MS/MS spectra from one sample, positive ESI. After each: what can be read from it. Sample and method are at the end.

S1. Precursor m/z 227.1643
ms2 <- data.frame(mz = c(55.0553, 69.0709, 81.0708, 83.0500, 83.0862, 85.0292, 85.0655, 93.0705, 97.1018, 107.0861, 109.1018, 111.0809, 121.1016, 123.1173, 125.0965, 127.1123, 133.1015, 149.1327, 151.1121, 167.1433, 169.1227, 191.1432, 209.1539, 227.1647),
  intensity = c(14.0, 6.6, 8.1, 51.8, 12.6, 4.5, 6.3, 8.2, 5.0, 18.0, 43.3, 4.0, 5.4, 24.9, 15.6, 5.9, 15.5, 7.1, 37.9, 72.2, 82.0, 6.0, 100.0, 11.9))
Ion C13H23O3+, likely [M+H]+ of C13H22O3; structure open. Estimated probability 0.87. tR 3.1 min.
Fragment ions: 55.0553: C4H7+; 69.0709: C5H9+; 81.0708: C6H9+; 83.0500: C5H7O+; 83.0862: C6H11+; 85.0292: C4H5O2+; 85.0655: C5H9O+; 93.0705: C7H9+; 97.1018: C7H13+; 107.0861: C8H11+; 109.1018: C8H13+; 111.0809: C7H11O+; 121.1016: C9H13+; 123.1173: C9H15+; 125.0965: C8H13O+; 127.1123: C8H15O+; 133.1015: C10H13+ loss of C3H10O3; 149.1327: C11H17+ loss of C2H6O3; 151.1121: C10H15O+ loss of C3H8O2; 167.1433: C11H19O+ loss of C2H4O2; 169.1227: C10H17O2+ loss of C3H6O; 191.1432: C13H19O+ loss of 2 H2O; 209.1539: C13H21O2+ loss of H2O; 227.1647: precursor

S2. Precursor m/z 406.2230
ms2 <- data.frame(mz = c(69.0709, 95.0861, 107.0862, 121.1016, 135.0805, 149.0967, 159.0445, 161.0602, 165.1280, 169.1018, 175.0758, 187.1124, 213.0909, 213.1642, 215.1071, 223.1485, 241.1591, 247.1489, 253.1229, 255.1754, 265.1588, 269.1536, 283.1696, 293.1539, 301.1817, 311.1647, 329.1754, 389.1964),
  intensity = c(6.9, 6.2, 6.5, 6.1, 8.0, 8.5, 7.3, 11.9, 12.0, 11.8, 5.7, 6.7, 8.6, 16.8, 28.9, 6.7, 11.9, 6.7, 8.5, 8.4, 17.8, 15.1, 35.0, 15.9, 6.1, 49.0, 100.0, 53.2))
Ion C22H32NO6+, likely [M+NH4]+ of C22H28O6; structure open. Estimated probability 0.99. tR 3.2 min.
Possible structures for C22H28O6 [M+NH4]+ (probability): CC(=O)OC1CC(=O)C2(C)C(CCC34OC3C3=C(C)C(=O)OC3CC42)C1(C)C (in silico), p=14%; C=C1C(=O)C23OC2C1CCC(=O)C1(C)CCC(OC(C)=O)C(C)(C)C1CC3=O, p=10%; other, p=76%
Fragment ions: 69.0709: C5H9+; 95.0861: C7H11+; 107.0862: C8H11+; 121.1016: C9H13+; 135.0805: C9H11O+; 149.0967: C10H13O+; 159.0445: C10H7O2+; 161.0602: C10H9O2+; 165.1280: C11H17O+; 169.1018: C13H13+; 175.0758: C11H11O2+; 187.1124: C13H15O+; 213.0909: C14H13O2+; 213.1642: C16H21+; 215.1071: C14H15O2+; 223.1485: C17H19+; 241.1591: C17H21O+; 247.1489: C19H19+; 255.1754: C18H23O+; 265.1588: C19H21O+; 269.1536: C18H21O2+; 283.1696: C19H23O2+; 293.1539: C20H21O2+; 301.1817: C19H25O3+; 311.1647: C20H23O3+ loss of C2H9NO3; 329.1754: C20H25O4+ loss of C2H7NO2; 389.1964: C22H29O6+ loss of NH3

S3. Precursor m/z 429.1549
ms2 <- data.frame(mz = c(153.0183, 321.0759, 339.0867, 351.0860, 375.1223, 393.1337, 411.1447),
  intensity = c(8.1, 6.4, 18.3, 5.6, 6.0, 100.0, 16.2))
Ion C23H25O8+, likely [M+H]+ of C23H24O8; structure open. Likely class: Benzopyrans. Estimated probability 0.94. tR 3.4 min.
Fragment ions: 153.0183: C7H5O4+; 339.0867: C19H15O6+ loss of C4H10O2; 351.0860: C20H15O6+ loss of C3H10O2; 375.1223: C23H19O5+ loss of 3 H2O; 393.1337: C23H21O6+ loss of 2 H2O; 411.1447: C23H23O7+ loss of H2O

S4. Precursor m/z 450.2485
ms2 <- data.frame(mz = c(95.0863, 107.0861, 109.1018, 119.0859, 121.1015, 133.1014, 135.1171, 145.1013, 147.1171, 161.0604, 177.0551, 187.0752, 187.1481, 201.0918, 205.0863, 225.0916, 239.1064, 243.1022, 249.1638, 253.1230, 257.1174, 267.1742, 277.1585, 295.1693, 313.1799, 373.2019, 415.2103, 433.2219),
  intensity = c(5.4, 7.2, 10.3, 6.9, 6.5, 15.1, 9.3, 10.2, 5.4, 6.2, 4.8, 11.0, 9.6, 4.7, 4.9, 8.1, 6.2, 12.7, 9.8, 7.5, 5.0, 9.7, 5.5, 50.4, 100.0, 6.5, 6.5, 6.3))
Ion C24H36NO7+, likely [M+NH4]+ of C24H32O7; structure open. Likely class: Naphthofurans. Estimated probability 0.99. tR 3.6 min.
Possible structures for C24H32O7 [M+NH4]+ (probability): Gelomulide O, CC(=O)OC1CC(OC(C)=O)C2(C)C(CCC34OC3C3=C(C)C(=O)OC3CC42)C1(C)C, p=49%; CC(=O)OC1CC23OC2C2=C(C)C(=O)OC2CC3C2(C)CCC(OC(C)=O)C(C)(C)C12, p=9%; CC(=O)OC1CC2C3(C)CC3CCC2(C)C2CC3OC(=O)C(C)=C3C(OC(C)=O)C12O, p=4%; CC(=O)OC1C2OC(=O)C(C)=C2C2OC23CCC2C(C)(C)C(OC(C)=O)CCC2(C)C13 (in silico), p=3%; other, p=35%
Fragment ions: 95.0863: C7H11+; 107.0861: C8H11+; 109.1018: C8H13+; 119.0859: C9H11+; 121.1015: C9H13+; 133.1014: C10H13+; 135.1171: C10H15+; 145.1013: C11H13+; 147.1171: C11H15+; 161.0604: C10H9O2+; 177.0551: C10H9O3+; 187.0752: C12H11O2+; 187.1481: C14H19+; 201.0918: C13H13O2+; 205.0863: C12H13O3+; 225.0916: C15H13O2+; 239.1064: C16H15O2+; 243.1022: C15H15O3+; 257.1174: C16H17O3+; 267.1742: C19H23O+; 313.1799: C20H25O3+; 373.2019: C22H29O5+ loss of C2H7NO2; 415.2103: C24H31O6+ loss of H2O + NH3; 433.2219: C24H33O7+ loss of NH3

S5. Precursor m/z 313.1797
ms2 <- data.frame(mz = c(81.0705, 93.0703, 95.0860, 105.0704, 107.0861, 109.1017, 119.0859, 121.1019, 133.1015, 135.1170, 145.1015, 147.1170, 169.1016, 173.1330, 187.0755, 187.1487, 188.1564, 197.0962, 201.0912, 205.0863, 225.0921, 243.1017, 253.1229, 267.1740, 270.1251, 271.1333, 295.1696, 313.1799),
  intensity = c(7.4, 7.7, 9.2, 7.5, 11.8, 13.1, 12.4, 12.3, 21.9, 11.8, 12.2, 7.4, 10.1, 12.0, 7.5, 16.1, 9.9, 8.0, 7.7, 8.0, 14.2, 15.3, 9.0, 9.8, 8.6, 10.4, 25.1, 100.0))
Ion formula C20H25O3+; adduct and structure open. Estimated probability 0.99. tR 3.6 min.
Fragment ions: 81.0705: C6H9+; 93.0703: C7H9+; 95.0860: C7H11+; 105.0704: C8H9+; 107.0861: C8H11+; 109.1017: C8H13+; 119.0859: C9H11+; 121.1019: C9H13+; 133.1015: C10H13+; 135.1170: C10H15+; 145.1015: C11H13+; 147.1170: C11H15+; 169.1016: C13H13+; 173.1330: C13H17+; 187.0755: C12H11O2+; 187.1487: C14H19+; 188.1564: C14H20+•; 197.0962: C14H13O+; 201.0912: C13H13O2+; 205.0863: C12H13O3+; 225.0921: C15H13O2+ loss of C5H12O; 243.1017: C15H15O3+ loss of C5H10; 253.1229: C17H17O2+ loss of C3H8O; 267.1740: C19H23O+ loss of CH2O2; 270.1251: C17H18O3+•; 271.1333: C17H19O3+ loss of C3H6; 295.1696: C20H23O2+ loss of H2O; 313.1799: precursor

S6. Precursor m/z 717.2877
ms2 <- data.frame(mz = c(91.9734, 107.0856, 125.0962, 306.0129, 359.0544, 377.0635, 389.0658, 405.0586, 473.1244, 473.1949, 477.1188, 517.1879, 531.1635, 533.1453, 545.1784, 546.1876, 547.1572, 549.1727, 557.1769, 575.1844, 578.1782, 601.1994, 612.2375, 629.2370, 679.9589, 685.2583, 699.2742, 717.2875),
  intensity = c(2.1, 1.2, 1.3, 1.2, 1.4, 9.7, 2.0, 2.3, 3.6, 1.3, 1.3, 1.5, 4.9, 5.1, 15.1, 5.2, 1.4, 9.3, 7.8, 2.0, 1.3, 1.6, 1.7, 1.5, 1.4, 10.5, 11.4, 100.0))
No confident match or formula. tR 3.7 min.

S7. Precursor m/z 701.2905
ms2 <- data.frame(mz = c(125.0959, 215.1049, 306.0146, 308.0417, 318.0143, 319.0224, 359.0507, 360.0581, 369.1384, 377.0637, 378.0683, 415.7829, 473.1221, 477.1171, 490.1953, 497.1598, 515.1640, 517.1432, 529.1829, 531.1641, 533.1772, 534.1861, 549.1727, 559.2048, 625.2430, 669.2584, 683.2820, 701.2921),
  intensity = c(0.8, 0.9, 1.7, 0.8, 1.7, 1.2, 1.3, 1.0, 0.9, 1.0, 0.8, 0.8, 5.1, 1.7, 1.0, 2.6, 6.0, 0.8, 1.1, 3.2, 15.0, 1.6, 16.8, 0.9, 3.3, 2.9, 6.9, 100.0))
No annotation. tR 3.7 min.

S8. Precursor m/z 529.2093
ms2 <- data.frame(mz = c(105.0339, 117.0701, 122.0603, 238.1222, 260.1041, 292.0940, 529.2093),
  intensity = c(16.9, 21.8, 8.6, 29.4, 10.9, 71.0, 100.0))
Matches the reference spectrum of Asperphenamate. Formula C32H30N2O4, ion [M+Na]+, structure O=C(NC(COC(=O)C(Cc1ccccc1)NC(=O)c1ccccc1)Cc1ccccc1)c1ccccc1. tR 4.4 min.
Fragment ions: 105.0339: C7H5O+ benzoyl; 117.0701: C9H9+; 122.0603: C7H8NO+; 260.1041: C16H15NNaO+; 292.0940: C16H15NNaO3+; 529.2093: precursor

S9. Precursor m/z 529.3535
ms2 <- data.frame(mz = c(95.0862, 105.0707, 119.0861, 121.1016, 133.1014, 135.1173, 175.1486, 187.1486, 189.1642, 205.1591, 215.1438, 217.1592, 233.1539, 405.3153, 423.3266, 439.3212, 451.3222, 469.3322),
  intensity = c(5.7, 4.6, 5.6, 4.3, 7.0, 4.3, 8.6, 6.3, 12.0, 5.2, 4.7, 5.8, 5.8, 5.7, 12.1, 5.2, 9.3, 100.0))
Ion C32H49O6+, likely [M+H]+ of C32H48O6; structure open. Likely class: Prenol lipids. Estimated probability 0.93. tR 4.7 min.
Fragment ions: 95.0862: C7H11+; 105.0707: C8H9+; 119.0861: C9H11+; 121.1016: C9H13+; 133.1014: C10H13+; 135.1173: C10H15+; 175.1486: C13H19+; 187.1486: C14H19+; 189.1642: C14H21+; 205.1591: C14H21O+; 215.1438: C15H19O+; 217.1592: C15H21O+; 233.1539: C15H21O2+; 405.3153: C29H41O+; 423.3266: C29H43O2+; 439.3212: C29H43O3+ loss of C3H6O3; 451.3222: C30H43O3+ loss of C2H6O3; 469.3322: C30H45O4+ loss of C2H4O2

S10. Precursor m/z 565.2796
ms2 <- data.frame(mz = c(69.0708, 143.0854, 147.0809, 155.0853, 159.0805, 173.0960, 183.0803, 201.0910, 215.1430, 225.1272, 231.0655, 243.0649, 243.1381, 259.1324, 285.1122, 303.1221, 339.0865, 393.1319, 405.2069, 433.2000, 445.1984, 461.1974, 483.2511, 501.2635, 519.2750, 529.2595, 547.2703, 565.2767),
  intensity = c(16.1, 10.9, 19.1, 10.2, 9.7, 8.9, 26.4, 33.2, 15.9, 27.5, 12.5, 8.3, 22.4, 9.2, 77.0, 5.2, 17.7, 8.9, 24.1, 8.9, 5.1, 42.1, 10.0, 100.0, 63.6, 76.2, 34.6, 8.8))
Ion C33H41O8+, likely [M+H]+ of C33H40O8; structure open. Estimated probability 0.91. tR 4.8 min.
Fragment ions: 69.0708: C5H9+; 143.0854: C11H11+; 147.0809: C10H11O+; 155.0853: C12H11+; 159.0805: C11H11O+; 173.0960: C12H13O+; 183.0803: C13H11O+; 201.0910: C13H13O2+; 215.1430: C15H19O+; 225.1272: C16H17O+; 231.0655: C13H11O4+; 243.0649: C14H11O4+; 243.1381: C16H19O2+; 259.1324: C16H19O3+; 285.1122: C17H17O4+; 303.1221: C17H19O5+; 339.0865: C19H15O6+; 405.2069: C26H29O4+; 433.2000: C27H29O5+; 461.1974: C28H29O6+; 501.2635: C32H37O5+ loss of CH2O2 + H2O; 519.2750: C32H39O6+ loss of CH2O2; 529.2595: C33H37O6+ loss of 2 H2O; 547.2703: C33H39O7+ loss of H2O; 565.2767: precursor

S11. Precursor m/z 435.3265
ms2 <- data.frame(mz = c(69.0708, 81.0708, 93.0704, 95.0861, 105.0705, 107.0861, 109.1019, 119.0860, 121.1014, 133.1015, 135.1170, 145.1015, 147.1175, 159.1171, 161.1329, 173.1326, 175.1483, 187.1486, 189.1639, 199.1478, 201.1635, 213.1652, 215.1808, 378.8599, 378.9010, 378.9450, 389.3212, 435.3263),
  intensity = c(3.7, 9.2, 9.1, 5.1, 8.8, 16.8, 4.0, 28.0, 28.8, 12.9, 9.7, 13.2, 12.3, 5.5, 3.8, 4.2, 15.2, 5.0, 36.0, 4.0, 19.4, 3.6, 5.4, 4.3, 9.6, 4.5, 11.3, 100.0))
Ion formula C30H43O2+; adduct and structure open. Estimated probability 1.00. tR 5.3 min.
Fragment ions: 69.0708: C5H9+; 81.0708: C6H9+; 93.0704: C7H9+; 95.0861: C7H11+; 105.0705: C8H9+; 107.0861: C8H11+; 109.1019: C8H13+; 119.0860: C9H11+; 121.1014: C9H13+; 133.1015: C10H13+; 135.1170: C10H15+; 145.1015: C11H13+; 147.1175: C11H15+; 159.1171: C12H15+; 161.1329: C12H17+; 173.1326: C13H17+; 175.1483: C13H19+; 187.1486: C14H19+; 189.1639: C14H21+; 199.1478: C15H19+; 201.1635: C15H21+; 213.1652: C16H21+; 215.1808: C16H23+; 389.3212: C29H41+ loss of CH2O2; 435.3263: precursor

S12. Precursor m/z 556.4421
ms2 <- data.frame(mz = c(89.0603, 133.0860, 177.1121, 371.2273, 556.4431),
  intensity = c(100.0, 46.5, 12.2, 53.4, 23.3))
Ion C28H62NO9+, likely [M+NH4]+ of C28H58O9; structure open. Estimated probability 0.98. tR 5.4 min.
Possible structures for C28H58O9 [M+NH4]+ (probability): Octaethylene glycol monododecyl ether, CCCCCCCCCCCCOCCOCCOCCOCCOCCOCCOCCOCCO, p=54%; other, p=46%
Fragment ions: 89.0603: C4H9O2+; 133.0860: C6H13O3+; 177.1121: C8H17O4+; 371.2273: C16H35O9+; 556.4431: precursor

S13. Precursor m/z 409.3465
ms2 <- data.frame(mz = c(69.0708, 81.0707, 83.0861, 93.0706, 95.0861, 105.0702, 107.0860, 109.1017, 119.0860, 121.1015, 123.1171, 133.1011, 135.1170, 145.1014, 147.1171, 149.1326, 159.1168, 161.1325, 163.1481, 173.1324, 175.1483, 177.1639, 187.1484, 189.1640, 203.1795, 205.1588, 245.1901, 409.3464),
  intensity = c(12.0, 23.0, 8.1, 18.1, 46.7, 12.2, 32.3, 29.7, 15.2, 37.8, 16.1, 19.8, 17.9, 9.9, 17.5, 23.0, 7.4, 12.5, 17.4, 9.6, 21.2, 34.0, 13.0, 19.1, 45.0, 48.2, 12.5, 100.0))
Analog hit: Katonic acid | CC1(C(=O)O)CCC2(C)CCC3(C)C(=CCC4C5(C)CCC(O)C(C)(C)C5CCC43C)C2C1 | [M+H-H2O]+ | delta -30.0106 | -CH2O. Ion formula C29H45O+. The formula is firmer than the structure. tR 5.4 min.
Fragment ions: 69.0708: C5H9+; 81.0707: C6H9+; 83.0861: C6H11+; 93.0706: C7H9+; 95.0861: C7H11+; 105.0702: C8H9+; 107.0860: C8H11+; 109.1017: C8H13+; 119.0860: C9H11+; 121.1015: C9H13+; 123.1171: C9H15+; 133.1011: C10H13+; 135.1170: C10H15+; 145.1014: C11H13+; 147.1171: C11H15+; 149.1326: C11H17+; 159.1168: C12H15+; 161.1325: C12H17+; 163.1481: C12H19+; 173.1324: C13H17+; 175.1483: C13H19+; 177.1639: C13H21+; 187.1484: C14H19+; 189.1640: C14H21+; 203.1795: C15H23+; 205.1588: C14H21O+; 245.1901: C17H25O+; 409.3464: precursor

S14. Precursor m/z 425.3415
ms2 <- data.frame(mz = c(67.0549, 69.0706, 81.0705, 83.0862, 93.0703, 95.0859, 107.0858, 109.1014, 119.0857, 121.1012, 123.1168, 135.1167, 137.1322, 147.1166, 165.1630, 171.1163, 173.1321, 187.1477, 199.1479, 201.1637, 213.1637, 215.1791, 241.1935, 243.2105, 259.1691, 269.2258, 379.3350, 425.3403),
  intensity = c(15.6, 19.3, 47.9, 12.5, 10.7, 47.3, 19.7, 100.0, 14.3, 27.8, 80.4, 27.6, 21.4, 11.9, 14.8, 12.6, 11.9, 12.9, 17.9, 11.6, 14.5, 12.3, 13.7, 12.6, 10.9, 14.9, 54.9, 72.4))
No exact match. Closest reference: Betulinic Acid, C=C(C)C1CCC2(C(=O)O)CCC3(C)C(CCC4C5(C)CCC(O)C(C)(C)C5CCC43C)C12 ([M+H-H2O]+ 439.3571), shifted by -14.0157 (-CH2). That gives C29H45O2+. The scaffold is a hypothesis. tR 5.4 min.
Fragment ions: 67.0549: C5H7+; 69.0706: C5H9+; 81.0705: C6H9+; 83.0862: C6H11+; 93.0703: C7H9+; 95.0859: C7H11+; 107.0858: C8H11+; 109.1014: C8H13+; 119.0857: C9H11+; 121.1012: C9H13+; 123.1168: C9H15+; 135.1167: C10H15+; 137.1322: C10H17+; 147.1166: C11H15+; 171.1163: C13H15+; 173.1321: C13H17+; 187.1477: C14H19+; 199.1479: C15H19+; 201.1637: C15H21+; 213.1637: C16H21+; 215.1791: C16H23+; 243.2105: C18H27+; 259.1691: C17H23O2+; 269.2258: C20H29+; 379.3350: C28H43+ loss of CH2O2; 425.3403: precursor

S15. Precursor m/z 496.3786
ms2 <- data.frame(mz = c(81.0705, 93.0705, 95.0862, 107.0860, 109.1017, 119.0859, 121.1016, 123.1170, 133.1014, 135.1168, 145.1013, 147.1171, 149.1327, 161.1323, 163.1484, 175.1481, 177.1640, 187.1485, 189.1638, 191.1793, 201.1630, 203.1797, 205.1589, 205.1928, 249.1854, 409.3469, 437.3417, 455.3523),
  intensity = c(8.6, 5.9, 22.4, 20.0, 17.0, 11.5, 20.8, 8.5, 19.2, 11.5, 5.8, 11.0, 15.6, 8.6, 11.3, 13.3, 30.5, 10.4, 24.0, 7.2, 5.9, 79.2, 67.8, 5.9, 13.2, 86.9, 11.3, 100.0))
Ion formula C32H50NO3+; adduct and structure open. Likely class: Prenol lipids. Estimated probability 0.98. tR 5.4 min.
Fragment ions: 81.0705: C6H9+; 93.0705: C7H9+; 95.0862: C7H11+; 107.0860: C8H11+; 109.1017: C8H13+; 119.0859: C9H11+; 121.1016: C9H13+; 123.1170: C9H15+; 133.1014: C10H13+; 135.1168: C10H15+; 145.1013: C11H13+; 147.1171: C11H15+; 149.1327: C11H17+; 161.1323: C12H17+; 163.1484: C12H19+; 175.1481: C13H19+; 177.1640: C13H21+; 187.1485: C14H19+; 189.1638: C14H21+; 191.1793: C14H23+; 203.1797: C15H23+; 205.1589: C14H21O+; 249.1854: C16H25O2+; 409.3469: C29H45O+ loss of C3H5NO2; 437.3417: C30H45O2+ loss of C2H5NO; 455.3523: C30H47O3+ loss of C2H3N

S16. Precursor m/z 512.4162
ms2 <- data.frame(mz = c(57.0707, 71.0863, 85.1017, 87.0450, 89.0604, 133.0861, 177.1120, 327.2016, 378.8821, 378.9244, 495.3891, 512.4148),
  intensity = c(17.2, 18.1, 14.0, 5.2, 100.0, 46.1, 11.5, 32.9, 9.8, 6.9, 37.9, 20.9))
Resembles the [M+NH4]+ spectrum of Polidocanol (CCCCCCCCCCCCOCCOCCOCCOCCOCCOCCOCCOCCOCCO, m/z 600.4681); the precursor differs by -C4H8O2. So [M+NH4]+ of C26H54O8. The link is tentative. tR 5.5 min.
Fragment ions: 57.0707: C4H9+; 71.0863: C5H11+; 85.1017: C6H13+; 87.0450: C4H7O2+; 89.0604: C4H9O2+; 133.0861: C6H13O3+; 177.1120: C8H17O4+; 327.2016: C14H31O8+; 495.3891: C26H55O8+ loss of NH3; 512.4148: precursor

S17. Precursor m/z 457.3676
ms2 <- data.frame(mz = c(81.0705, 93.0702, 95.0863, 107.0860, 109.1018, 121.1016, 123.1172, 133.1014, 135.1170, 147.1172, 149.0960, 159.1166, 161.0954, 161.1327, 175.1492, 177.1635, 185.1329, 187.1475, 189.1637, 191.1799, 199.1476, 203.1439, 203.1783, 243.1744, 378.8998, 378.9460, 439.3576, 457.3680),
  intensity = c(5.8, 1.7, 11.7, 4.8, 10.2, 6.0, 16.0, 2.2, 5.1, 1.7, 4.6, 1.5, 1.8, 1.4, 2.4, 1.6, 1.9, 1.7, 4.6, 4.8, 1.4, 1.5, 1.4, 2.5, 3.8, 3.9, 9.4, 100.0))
Level 3: related to the [M+H-2H2O]+ ion of Protopanaxatriol, CC(C)=CCCC(C)(O)C1CCC2(C)C1C(O)CC1C3(C)CCC(O)C(C)(C)C3C(O)CC12C, with +O (+15.9949 Da). That gives C30H49O3+. Treat the relationship as a lead only. tR 5.5 min.
Fragment ions: 81.0705: C6H9+; 93.0702: C7H9+; 95.0863: C7H11+; 107.0860: C8H11+; 109.1018: C8H13+; 121.1016: C9H13+; 123.1172: C9H15+; 133.1014: C10H13+; 135.1170: C10H15+; 147.1172: C11H15+; 149.0960: C10H13O+; 159.1166: C12H15+; 161.1327: C12H17+; 175.1492: C13H19+; 177.1635: C13H21+; 185.1329: C14H17+; 187.1475: C14H19+; 189.1637: C14H21+; 203.1439: C14H19O+; 439.3576: C30H47O2+ loss of H2O; 457.3680: precursor

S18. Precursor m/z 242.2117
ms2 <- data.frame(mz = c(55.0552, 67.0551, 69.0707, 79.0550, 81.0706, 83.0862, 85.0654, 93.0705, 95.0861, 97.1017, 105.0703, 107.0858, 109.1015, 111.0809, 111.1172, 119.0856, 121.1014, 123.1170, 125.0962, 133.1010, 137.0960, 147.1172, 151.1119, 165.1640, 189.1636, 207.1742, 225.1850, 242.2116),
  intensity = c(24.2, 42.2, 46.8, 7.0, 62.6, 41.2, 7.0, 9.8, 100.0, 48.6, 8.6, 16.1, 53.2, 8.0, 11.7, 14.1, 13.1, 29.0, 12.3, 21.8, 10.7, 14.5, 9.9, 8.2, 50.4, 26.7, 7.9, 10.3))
Ion formula C14H28NO2+; adduct and structure open. Estimated probability 1.00. tR 5.5 min.
Fragment ions: 55.0552: C4H7+; 67.0551: C5H7+; 69.0707: C5H9+; 79.0550: C6H7+; 81.0706: C6H9+; 83.0862: C6H11+; 85.0654: C5H9O+; 93.0705: C7H9+; 95.0861: C7H11+; 97.1017: C7H13+; 105.0703: C8H9+; 107.0858: C8H11+; 109.1015: C8H13+; 111.0809: C7H11O+; 111.1172: C8H15+; 119.0856: C9H11+; 121.1014: C9H13+; 123.1170: C9H15+; 125.0962: C8H13O+; 133.1010: C10H13+; 147.1172: C11H15+ loss of C3H13NO2; 165.1640: C12H21+ loss of C2H7NO2; 189.1636: C14H21+ loss of 2 H2O + NH3; 207.1742: C14H23O+ loss of H2O + NH3; 225.1850: C14H25O2+ loss of NH3; 242.2116: precursor

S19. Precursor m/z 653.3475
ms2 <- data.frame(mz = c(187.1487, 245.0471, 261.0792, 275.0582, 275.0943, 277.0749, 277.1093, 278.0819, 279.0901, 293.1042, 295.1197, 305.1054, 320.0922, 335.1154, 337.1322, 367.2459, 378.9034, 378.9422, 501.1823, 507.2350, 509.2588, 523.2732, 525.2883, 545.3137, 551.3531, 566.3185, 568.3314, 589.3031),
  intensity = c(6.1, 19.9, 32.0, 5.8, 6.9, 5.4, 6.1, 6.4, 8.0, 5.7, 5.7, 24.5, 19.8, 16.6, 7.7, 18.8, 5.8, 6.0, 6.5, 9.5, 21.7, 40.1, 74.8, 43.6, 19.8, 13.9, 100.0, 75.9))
Not annotated. tR 5.6 min.

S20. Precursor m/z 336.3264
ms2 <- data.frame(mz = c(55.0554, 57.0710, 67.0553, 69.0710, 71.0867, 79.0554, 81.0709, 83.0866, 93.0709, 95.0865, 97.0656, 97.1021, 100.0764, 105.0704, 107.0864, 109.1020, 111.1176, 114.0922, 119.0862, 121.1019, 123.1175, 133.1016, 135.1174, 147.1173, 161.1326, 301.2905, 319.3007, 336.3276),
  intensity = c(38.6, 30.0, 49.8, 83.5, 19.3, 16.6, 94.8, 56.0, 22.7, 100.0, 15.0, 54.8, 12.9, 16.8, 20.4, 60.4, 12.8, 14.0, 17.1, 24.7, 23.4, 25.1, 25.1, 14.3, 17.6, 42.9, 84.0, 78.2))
Ion formula C22H42NO+; adduct and structure open. Estimated probability 0.99. tR 5.6 min.
Fragment ions: 55.0554: C4H7+; 67.0553: C5H7+; 69.0710: C5H9+; 71.0867: C5H11+; 79.0554: C6H7+; 81.0709: C6H9+; 83.0866: C6H11+; 93.0709: C7H9+; 95.0865: C7H11+; 97.0656: C6H9O+; 97.1021: C7H13+; 100.0764: C5H10NO+; 105.0704: C8H9+; 107.0864: C8H11+; 109.1020: C8H13+; 111.1176: C8H15+; 114.0922: C6H12NO+; 119.0862: C9H11+; 121.1019: C9H13+; 123.1175: C9H15+; 133.1016: C10H13+; 135.1174: C10H15+; 147.1173: C11H15+; 161.1326: C12H17+; 301.2905: C22H37+ loss of H2O + NH3; 319.3007: C22H39O+ loss of NH3; 336.3276: precursor

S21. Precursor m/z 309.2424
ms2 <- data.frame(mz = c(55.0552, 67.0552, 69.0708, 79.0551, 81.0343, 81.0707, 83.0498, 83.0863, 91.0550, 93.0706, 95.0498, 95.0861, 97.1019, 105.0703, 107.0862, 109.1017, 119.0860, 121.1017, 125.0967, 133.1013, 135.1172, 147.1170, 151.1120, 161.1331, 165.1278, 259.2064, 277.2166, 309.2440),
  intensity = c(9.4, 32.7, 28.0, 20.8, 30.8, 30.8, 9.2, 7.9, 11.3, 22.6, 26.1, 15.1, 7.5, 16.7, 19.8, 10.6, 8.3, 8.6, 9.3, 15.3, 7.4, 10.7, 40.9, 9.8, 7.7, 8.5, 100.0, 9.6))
Ion formula C19H33O3+; adduct and structure open. Estimated probability 1.00. tR 5.6 min.
Fragment ions: 55.0552: C4H7+; 67.0552: C5H7+; 69.0708: C5H9+; 79.0551: C6H7+; 81.0343: C5H5O+; 81.0707: C6H9+; 83.0498: C5H7O+; 83.0863: C6H11+; 91.0550: C7H7+; 93.0706: C7H9+; 95.0498: C6H7O+; 95.0861: C7H11+; 97.1019: C7H13+; 105.0703: C8H9+; 107.0862: C8H11+; 109.1017: C8H13+; 119.0860: C9H11+; 121.1017: C9H13+; 125.0967: C8H13O+; 133.1013: C10H13+; 135.1172: C10H15+; 147.1170: C11H15+; 151.1120: C10H15O+; 161.1331: C12H17+; 165.1278: C11H17O+; 259.2064: C18H27O+ loss of CH6O2; 277.2166: C18H29O2+ loss of CH4O; 309.2440: precursor

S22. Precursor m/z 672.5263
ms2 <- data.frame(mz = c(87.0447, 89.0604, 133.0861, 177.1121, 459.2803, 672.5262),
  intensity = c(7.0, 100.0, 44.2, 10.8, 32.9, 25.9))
Ion C34H74NO11+, likely [M+NH4]+ of C34H70O11; structure open. Estimated probability 0.93. tR 6.0 min.
Possible structures for C34H70O11 [M+NH4]+ (probability): CCCCCCCCCCCCCCOCCOCCOCCOCCOCCOCCOCCOCCOCCOCCO, p=28%; CCCCCCCCCCCCC(C)OCCOCCOCCOCCOCCOCCOCCOCCOCCOCCO (in silico), p=5%; other, p=67%
Fragment ions: 87.0447: C4H7O2+; 89.0604: C4H9O2+; 133.0861: C6H13O3+; 177.1121: C8H17O4+; 459.2803: C20H43O11+; 672.5262: precursor

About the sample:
Species: Garcinia hanburyi
Instrument: Q Exactive
Method: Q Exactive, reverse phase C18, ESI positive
Extract: ethyl acetate (100%)
Material: leaves
Data set: sdiv ecometabolomics toydataset
Repository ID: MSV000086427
